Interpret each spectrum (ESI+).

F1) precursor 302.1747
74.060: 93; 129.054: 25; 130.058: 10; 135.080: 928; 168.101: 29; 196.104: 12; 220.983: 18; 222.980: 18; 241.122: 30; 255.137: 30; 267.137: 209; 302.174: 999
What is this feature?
Composition C18H24NO3+; not identified further. Likely class: Benzene and substituted derivatives. Eluted at 298 s.
Peak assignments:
302.174 = precursor
267.137 = C18H19O2+ (H2O + NH3 lost)
135.080 = C9H11O+
74.060 = C3H8NO+

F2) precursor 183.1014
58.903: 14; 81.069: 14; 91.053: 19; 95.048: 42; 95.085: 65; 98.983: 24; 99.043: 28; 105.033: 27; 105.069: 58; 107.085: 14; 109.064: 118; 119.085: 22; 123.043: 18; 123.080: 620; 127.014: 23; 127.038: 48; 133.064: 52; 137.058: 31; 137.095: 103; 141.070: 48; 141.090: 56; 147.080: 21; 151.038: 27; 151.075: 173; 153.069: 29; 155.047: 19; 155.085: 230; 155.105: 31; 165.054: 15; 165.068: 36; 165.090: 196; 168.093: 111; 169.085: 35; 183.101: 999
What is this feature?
Composition C10H15O3+; not identified further. Eluted at 302 s.
Peak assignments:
183.101 = precursor
169.085 = C9H13O3+ (CH2 lost)
165.090 = C10H13O2+ (H2O lost)
155.105 = C9H15O2+ (CO lost)
151.075 = C9H11O2+ (CH4O lost)
141.090 = C8H13O2+ (C2H2O lost)
137.095 = C9H13O+ (CH2O2 lost)
137.058 = C8H9O2+ (C2H6O lost)
133.064 = C9H9O+ (CH6O2 lost)
127.038 = C6H7O3+ (C4H8 lost)
123.080 = C8H11O+ (C2H4O2 lost)
109.064 = C7H9O+ (C3H6O2 lost)
105.069 = C8H9+ (C2H6O3 lost)
105.033 = C7H5O+ (C3H10O2 lost)
99.043 = C5H7O2+ (C5H8O lost)
95.085 = C7H11+ (C3H4O3 lost)
95.048 = C6H7O+ (C4H8O2 lost)

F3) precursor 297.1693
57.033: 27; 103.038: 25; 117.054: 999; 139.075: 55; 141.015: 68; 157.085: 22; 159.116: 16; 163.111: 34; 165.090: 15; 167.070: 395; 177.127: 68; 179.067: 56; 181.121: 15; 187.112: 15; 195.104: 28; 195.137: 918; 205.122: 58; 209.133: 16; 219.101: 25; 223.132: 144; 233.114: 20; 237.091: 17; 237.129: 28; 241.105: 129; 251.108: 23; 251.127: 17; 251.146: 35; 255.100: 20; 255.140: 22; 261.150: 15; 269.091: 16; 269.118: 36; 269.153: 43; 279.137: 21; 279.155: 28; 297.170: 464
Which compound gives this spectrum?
Ion formula probably C16H25O5+. Eluted at 304 s.
Peak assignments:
297.170 = precursor
241.105 = C12H17O5+ (C4H8 lost)
223.132 = C13H19O3+ (C3H6O2 lost)
205.122 = C13H17O2+ (C3H8O3 lost)
195.137 = C12H19O2+
177.127 = C12H17O+
167.070 = C9H11O3+
139.075 = C8H11O2+
117.054 = C5H9O3+

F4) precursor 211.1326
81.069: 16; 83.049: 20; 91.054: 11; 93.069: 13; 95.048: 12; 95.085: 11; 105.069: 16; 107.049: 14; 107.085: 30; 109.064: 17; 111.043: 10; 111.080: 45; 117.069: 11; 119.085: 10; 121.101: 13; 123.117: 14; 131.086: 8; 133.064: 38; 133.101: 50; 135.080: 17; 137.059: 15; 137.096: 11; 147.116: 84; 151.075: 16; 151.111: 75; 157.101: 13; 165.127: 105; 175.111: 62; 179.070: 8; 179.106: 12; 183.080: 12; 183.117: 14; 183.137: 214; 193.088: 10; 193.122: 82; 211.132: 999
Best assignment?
Composition C12H19O3+; not identified further. Eluted at 305 s.
Peak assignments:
211.132 = precursor
193.122 = C12H17O2+ (H2O lost)
183.137 = C11H19O2+ (CO lost)
179.106 = C11H15O2+ (CH4O lost)
175.111 = C12H15O+ (2 H2O lost)
165.127 = C11H17O+ (CH2O2 lost)
157.101 = C12H13+ (3 H2O lost)
151.111 = C10H15O+ (C2H4O2 lost)
151.075 = C9H11O2+ (C3H8O lost)
147.116 = C11H15+ (CH2O2 + H2O lost)
137.096 = C9H13O+ (C3H6O2 lost)
137.059 = C8H9O2+ (C4H10O lost)
135.080 = C9H11O+ (C3H8O2 lost)
133.101 = C10H13+ (C2H6O3 lost)
133.064 = C9H9O+ (C3H10O2 lost)
123.117 = C9H15+ (C3H4O3 lost)
121.101 = C9H13+ (C3H6O3 lost)
119.085 = C9H11+ (C3H8O3 lost)
117.069 = C9H9+ (C3H10O3 lost)
111.080 = C7H11O+
111.043 = C6H7O2+
109.064 = C7H9O+
107.085 = C8H11+
107.049 = C7H7O+
105.069 = C8H9+
95.085 = C7H11+
95.048 = C6H7O+
93.069 = C7H9+
91.054 = C7H7+
83.049 = C5H7O+
81.069 = C6H9+

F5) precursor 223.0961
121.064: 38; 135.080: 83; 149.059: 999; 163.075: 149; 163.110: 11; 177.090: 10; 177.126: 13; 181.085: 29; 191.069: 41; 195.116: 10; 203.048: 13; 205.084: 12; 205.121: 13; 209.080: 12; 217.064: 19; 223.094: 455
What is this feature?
Composition C12H15O4+; not identified further. Eluted at 311 s.
Peak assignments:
223.094 = precursor
191.069 = C11H11O3+ (CH4O lost)
163.075 = C10H11O2+ (C2H4O2 lost)
149.059 = C9H9O2+ (C3H6O2 lost)
135.080 = C9H11O+ (C3H4O3 lost)

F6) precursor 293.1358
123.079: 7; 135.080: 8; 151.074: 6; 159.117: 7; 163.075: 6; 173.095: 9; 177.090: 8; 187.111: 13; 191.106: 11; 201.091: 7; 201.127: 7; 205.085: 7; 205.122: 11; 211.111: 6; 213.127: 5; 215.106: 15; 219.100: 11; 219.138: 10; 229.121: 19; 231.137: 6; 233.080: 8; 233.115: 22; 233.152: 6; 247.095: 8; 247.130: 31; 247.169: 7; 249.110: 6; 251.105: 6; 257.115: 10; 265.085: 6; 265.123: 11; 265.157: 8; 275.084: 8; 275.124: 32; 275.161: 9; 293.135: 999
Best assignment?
Composition C14H22NaO5+; not identified further. This ion alone may not settle the call. Eluted at 322 s.
Peak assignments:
293.135 = precursor
275.124 = C14H20NaO4+ (H2O lost)
247.130 = C13H20NaO3+ (CH2O2 lost)
219.100 = C13H15O3+ (CH7NaO2 lost)
215.106 = C14H15O2+ (H7NaO3 lost)
205.122 = C13H17O2+ (CH5NaO3 lost)
205.085 = C12H13O3+ (C2H9NaO2 lost)
201.127 = C14H17O+ (H5NaO4 lost)
201.091 = C13H13O2+ (CH9NaO3 lost)
191.106 = C12H15O2+
187.111 = C13H15O+
177.090 = C11H13O2+
173.095 = C12H13O+
163.075 = C10H11O2+
159.117 = C12H15+
151.074 = C9H11O2+
135.080 = C9H11O+
123.079 = C8H11O+

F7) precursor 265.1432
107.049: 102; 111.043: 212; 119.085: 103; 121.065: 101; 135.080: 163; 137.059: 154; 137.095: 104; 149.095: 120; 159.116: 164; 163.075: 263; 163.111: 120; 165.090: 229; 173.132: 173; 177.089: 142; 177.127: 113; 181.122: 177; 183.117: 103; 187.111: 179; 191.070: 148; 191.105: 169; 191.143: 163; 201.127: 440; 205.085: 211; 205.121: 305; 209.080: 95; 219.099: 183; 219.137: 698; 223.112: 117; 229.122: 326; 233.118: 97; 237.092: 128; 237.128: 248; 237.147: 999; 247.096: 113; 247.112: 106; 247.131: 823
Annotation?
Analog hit: Terrecyclic Acid | C=C1C(=O)CC2C3CCC(C(=O)O)C12CC3(C)C | [M+H]+ | delta +15.9949 | +O. 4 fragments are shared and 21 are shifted. Likely C15H20O4, observed as [M+H]+. The formula is firmer than the structure. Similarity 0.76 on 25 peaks. Eluted at 324 s.
Peak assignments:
247.131 = C15H19O3+ (H2O lost)
237.147 = C14H21O3+ (CO lost)
229.122 = C15H17O2+ (2 H2O lost)
219.137 = C14H19O2+ (CH2O2 lost)
209.080 = C11H13O4+ (C4H8 lost)
205.121 = C13H17O2+ (C2H4O2 lost)
201.127 = C14H17O+ (CH2O2 + H2O lost)
191.143 = C13H19O+ (C2H2O3 lost)
191.105 = C12H15O2+ (C3H6O2 lost)
191.070 = C11H11O3+ (C4H10O lost)
187.111 = C13H15O+ (C2H6O3 lost)
177.127 = C12H17O+ (C3H4O3 lost)
165.090 = C10H13O2+
163.111 = C11H15O+
163.075 = C10H11O2+
159.116 = C12H15+
149.095 = C10H13O+
137.095 = C9H13O+
135.080 = C9H11O+
121.065 = C8H9O+
119.085 = C9H11+

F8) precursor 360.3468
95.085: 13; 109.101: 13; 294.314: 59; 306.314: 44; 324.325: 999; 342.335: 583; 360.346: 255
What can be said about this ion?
Ion C21H46NO3+, likely [M+H]+ of C21H45NO3; structure open. Eluted at 331 s.
Peak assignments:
360.346 = precursor
342.335 = C21H44NO2+ (H2O lost)
324.325 = C21H42NO+ (2 H2O lost)
306.314 = C21H40N+ (3 H2O lost)
294.314 = C20H40N+ (CH6O3 lost)

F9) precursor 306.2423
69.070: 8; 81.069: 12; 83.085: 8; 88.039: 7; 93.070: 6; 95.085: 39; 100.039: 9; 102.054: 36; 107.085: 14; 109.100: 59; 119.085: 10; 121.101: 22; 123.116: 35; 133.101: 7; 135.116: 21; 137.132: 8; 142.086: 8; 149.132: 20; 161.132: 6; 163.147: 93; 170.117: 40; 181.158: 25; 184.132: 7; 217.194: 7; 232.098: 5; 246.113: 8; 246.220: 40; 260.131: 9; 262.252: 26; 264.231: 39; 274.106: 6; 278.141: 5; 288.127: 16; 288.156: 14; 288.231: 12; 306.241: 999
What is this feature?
Composition C19H32NO2+; not identified further. Eluted at 332 s.
Peak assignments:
306.241 = precursor
288.231 = C19H30NO+ (H2O lost)
264.231 = C17H30NO+ (C2H2O lost)
262.252 = C18H32N+ (CO2 lost)
246.220 = C17H28N+ (C2H4O2 lost)
217.194 = C16H25+ (C3H7NO2 lost)
184.132 = C10H18NO2+
181.158 = C12H21O+
170.117 = C9H16NO2+
163.147 = C12H19+
161.132 = C12H17+
149.132 = C11H17+
142.086 = C7H12NO2+
137.132 = C10H17+
135.116 = C10H15+
133.101 = C10H13+
123.116 = C9H15+
121.101 = C9H13+
119.085 = C9H11+
109.100 = C8H13+
107.085 = C8H11+
102.054 = C4H8NO2+
100.039 = C4H6NO2+
95.085 = C7H11+
93.070 = C7H9+
88.039 = C3H6NO2+
83.085 = C6H11+
81.069 = C6H9+
69.070 = C5H9+

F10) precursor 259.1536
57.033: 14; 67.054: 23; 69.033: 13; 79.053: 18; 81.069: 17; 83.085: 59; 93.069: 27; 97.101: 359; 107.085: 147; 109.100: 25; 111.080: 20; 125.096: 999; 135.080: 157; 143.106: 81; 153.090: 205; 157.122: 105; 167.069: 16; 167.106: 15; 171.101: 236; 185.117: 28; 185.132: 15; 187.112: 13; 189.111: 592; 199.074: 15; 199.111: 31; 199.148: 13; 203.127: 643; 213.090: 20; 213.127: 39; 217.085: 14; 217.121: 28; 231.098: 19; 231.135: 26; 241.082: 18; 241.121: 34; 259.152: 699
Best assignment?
Ion C13H23O5+, likely [M+H]+ of C13H22O5; structure open. Eluted at 338 s.
Peak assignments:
259.152 = precursor
203.127 = C10H19O4+ (C3H4O lost)
189.111 = C9H17O4+ (C4H6O lost)
171.101 = C9H15O3+ (C4H8O2 lost)
157.122 = C9H17O2+
153.090 = C9H13O2+
143.106 = C8H15O2+
135.080 = C9H11O+
125.096 = C8H13O+
107.085 = C8H11+
97.101 = C7H13+
83.085 = C6H11+

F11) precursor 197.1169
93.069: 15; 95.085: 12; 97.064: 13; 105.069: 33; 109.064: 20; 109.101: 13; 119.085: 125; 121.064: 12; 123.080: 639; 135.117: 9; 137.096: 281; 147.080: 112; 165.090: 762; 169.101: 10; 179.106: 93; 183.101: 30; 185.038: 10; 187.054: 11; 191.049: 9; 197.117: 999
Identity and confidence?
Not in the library, but it fragments like Methyl jasmonate (CCC=CCC1C(=O)CCC1CC(=O)OC) offset by -28.0313 = -C2H4. (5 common, 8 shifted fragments) Ion C11H17O3+, neutral C11H16O3. The scaffold is a hypothesis. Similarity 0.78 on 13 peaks. Eluted at 339 s.
Peak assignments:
197.117 = precursor
179.106 = C11H15O2+ (H2O lost)
165.090 = C10H13O2+ (CH4O lost)
147.080 = C10H11O+ (CH6O2 lost)
137.096 = C9H13O+ (C2H4O2 lost)
123.080 = C8H11O+ (C3H6O2 lost)
121.064 = C8H9O+ (C3H8O2 lost)
119.085 = C9H11+ (C2H6O3 lost)
109.101 = C8H13+ (C3H4O3 lost)
109.064 = C7H9O+ (C4H8O2 lost)
105.069 = C8H9+ (C3H8O3 lost)
97.064 = C6H9O+
95.085 = C7H11+
93.069 = C7H9+

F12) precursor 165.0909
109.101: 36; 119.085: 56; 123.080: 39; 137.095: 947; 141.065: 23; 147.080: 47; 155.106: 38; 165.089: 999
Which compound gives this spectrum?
Composition C10H13O2+; not identified further. Eluted at 341 s.
Peak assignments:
165.089 = precursor
147.080 = C10H11O+ (H2O lost)
137.095 = C9H13O+ (CO lost)
123.080 = C8H11O+ (C2H2O lost)
119.085 = C9H11+ (CH2O2 lost)

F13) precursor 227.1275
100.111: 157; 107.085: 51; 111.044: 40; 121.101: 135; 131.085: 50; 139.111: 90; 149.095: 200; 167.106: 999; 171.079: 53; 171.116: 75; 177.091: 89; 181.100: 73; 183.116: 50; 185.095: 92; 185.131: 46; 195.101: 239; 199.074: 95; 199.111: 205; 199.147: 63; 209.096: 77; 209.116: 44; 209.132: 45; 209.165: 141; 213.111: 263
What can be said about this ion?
Ion C12H19O4+, likely [M+H]+ of C12H18O4; structure open. Eluted at 342 s.
Peak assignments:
213.111 = C11H17O4+ (CH2 lost)
209.116 = C12H17O3+ (H2O lost)
195.101 = C11H15O3+ (CH4O lost)
177.091 = C11H13O2+ (CH6O2 lost)
167.106 = C10H15O2+ (C2H4O2 lost)
149.095 = C10H13O+ (C2H6O3 lost)
139.111 = C9H15O+ (C3H4O3 lost)
131.085 = C10H11+ (C2H8O4 lost)
121.101 = C9H13+
107.085 = C8H11+

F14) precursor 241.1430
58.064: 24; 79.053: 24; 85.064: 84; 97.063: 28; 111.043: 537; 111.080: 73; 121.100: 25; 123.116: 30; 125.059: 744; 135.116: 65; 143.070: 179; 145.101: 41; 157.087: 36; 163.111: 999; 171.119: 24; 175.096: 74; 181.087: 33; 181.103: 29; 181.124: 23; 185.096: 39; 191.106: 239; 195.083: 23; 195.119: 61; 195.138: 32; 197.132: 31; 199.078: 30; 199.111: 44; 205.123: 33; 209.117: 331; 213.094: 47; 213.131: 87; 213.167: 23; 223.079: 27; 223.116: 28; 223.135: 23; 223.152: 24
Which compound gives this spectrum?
Composition C13H21O4+; not identified further. Eluted at 351 s.
Peak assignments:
209.117 = C12H17O3+ (CH4O lost)
191.106 = C12H15O2+ (CH6O2 lost)
175.096 = C8H15O4+ (C5H6 lost)
163.111 = C11H15O+ (C2H6O3 lost)
145.101 = C11H13+ (C2H8O4 lost)
143.070 = C7H11O3+ (C6H10O lost)
135.116 = C10H15+
125.059 = C7H9O2+
111.080 = C7H11O+
111.043 = C6H7O2+
85.064 = C5H9O+

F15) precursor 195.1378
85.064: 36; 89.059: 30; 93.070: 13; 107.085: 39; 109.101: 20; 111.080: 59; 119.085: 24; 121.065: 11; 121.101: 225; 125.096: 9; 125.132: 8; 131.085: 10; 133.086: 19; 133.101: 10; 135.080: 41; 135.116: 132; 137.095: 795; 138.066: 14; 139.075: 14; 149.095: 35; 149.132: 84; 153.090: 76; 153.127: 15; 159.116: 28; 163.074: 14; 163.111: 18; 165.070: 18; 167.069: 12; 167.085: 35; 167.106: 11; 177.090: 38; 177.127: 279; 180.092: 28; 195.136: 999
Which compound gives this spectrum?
Composition C12H19O2+; not identified further. Eluted at 354 s.
Peak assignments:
195.136 = precursor
177.127 = C12H17O+ (H2O lost)
153.090 = C9H13O2+ (C3H6 lost)
149.132 = C11H17+ (CH2O2 lost)
149.095 = C10H13O+ (C2H6O lost)
137.095 = C9H13O+ (C3H6O lost)
135.116 = C10H15+ (C2H4O2 lost)
135.080 = C9H11O+ (C3H8O lost)
121.101 = C9H13+ (C3H6O2 lost)
111.080 = C7H11O+ (C5H8O lost)
107.085 = C8H11+ (C4H8O2 lost)
85.064 = C5H9O+

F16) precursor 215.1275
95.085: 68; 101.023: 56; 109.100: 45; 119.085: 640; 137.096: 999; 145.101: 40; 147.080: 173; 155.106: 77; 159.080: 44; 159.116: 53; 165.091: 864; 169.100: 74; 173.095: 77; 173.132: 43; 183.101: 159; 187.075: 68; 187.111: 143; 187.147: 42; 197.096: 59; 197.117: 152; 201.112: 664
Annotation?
Ion C11H19O4+, likely [M+H]+ of C11H18O4; structure open. Eluted at 359 s.
Peak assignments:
201.112 = C10H17O4+ (CH2 lost)
197.117 = C11H17O3+ (H2O lost)
183.101 = C10H15O3+ (CH4O lost)
165.091 = C10H13O2+ (CH6O2 lost)
155.106 = C9H15O2+ (C2H4O2 lost)
147.080 = C10H11O+ (CH8O3 lost)
137.096 = C9H13O+ (C2H6O3 lost)
119.085 = C9H11+ (C2H8O4 lost)
109.100 = C8H13+
101.023 = C4H5O3+
95.085 = C7H11+

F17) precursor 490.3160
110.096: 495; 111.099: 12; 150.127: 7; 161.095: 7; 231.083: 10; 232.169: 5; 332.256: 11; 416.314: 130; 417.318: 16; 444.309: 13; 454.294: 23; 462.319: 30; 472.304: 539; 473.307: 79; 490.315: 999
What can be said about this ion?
Ion formula probably C28H44NO6+. Eluted at 363 s.
Peak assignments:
490.315 = precursor
472.304 = C28H42NO5+ (H2O lost)
462.319 = C27H44NO5+ (CO lost)
454.294 = C28H40NO4+ (2 H2O lost)
416.314 = C26H42NO3+ (C2H2O3 lost)
110.096 = C7H12N+

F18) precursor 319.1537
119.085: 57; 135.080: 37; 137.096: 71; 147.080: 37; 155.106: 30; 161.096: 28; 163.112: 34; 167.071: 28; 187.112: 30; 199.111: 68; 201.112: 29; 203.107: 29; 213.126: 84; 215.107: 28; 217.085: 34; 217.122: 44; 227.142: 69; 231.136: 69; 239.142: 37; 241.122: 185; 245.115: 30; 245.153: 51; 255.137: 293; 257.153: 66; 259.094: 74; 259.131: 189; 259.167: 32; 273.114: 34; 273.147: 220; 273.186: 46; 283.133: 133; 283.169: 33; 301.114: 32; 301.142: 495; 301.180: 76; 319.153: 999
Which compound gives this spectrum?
Ion C18H23O5+, likely [M+H]+ of C18H22O5; structure open. Eluted at 365 s.
Peak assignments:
319.153 = precursor
301.142 = C18H21O4+ (H2O lost)
273.147 = C17H21O3+ (CH2O2 lost)
259.131 = C16H19O3+ (C2H4O2 lost)
259.094 = C15H15O4+ (C3H8O lost)
257.153 = C17H21O2+ (CH2O3 lost)
255.137 = C17H19O2+ (CH2O2 + H2O lost)
245.153 = C16H21O2+ (C2H2O3 lost)
241.122 = C16H17O2+ (C2H6O3 lost)
239.142 = C17H19O+ (CH4O4 lost)
231.136 = C15H19O2+ (C3H4O3 lost)
227.142 = C16H19O+ (C2H4O4 lost)
217.122 = C14H17O2+
217.085 = C13H13O3+
213.126 = C15H17O+
201.112 = C10H17O4+
199.111 = C14H15O+
187.112 = C13H15O+
163.112 = C11H15O+
155.106 = C9H15O2+
147.080 = C10H11O+
137.096 = C9H13O+
135.080 = C9H11O+
119.085 = C9H11+

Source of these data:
Source given for the study: environmental samples
Instrument: LTQ Orbitrap Elite
Preparation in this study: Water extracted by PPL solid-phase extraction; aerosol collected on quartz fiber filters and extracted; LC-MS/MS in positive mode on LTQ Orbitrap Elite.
Extract: PPL solid-phase extraction
Material: seawater or river water
Latitude and longitude as deposited: 32.58 N, 117.13 W
Site: Imperial Beach
Method: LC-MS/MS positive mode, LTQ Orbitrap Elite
Setting: surf zone
Dataset: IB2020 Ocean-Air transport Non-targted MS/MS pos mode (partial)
